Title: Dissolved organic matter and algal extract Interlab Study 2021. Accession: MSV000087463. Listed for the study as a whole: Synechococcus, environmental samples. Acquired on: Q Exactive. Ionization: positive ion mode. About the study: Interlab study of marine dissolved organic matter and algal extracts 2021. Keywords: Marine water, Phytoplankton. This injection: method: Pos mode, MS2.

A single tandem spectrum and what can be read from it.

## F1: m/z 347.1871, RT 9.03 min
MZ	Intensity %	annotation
81.0713	36	C6H9+
91.0556	53	C7H7+
93.0712	34	C7H9+
95.0870	35	C7H11+
107.0869	39	C8H11+
119.0869	37	C9H11+
121.1024	35
157.1025	37	C12H13+ loss of C8H14O5
159.1182	36	C12H15+ loss of C8H12O5
171.1181	34	C13H15+ loss of C7H12O5
176.0754	49
227.1090	34	C15H15O2+ loss of C5H12O3
269.1558	41	C18H21O2+ loss of C2H6O3
287.1309	37	C17H19O4+ loss of C3H8O
287.1666	42	C18H23O3+ loss of C2H4O2
301.1821	36	C19H25O3+ loss of CH2O2
329.1771	45	C20H25O4+ loss of H2O
347.1884	100	precursor

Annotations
F1 (347.1871): Composition C20H27O5+; not identified further.
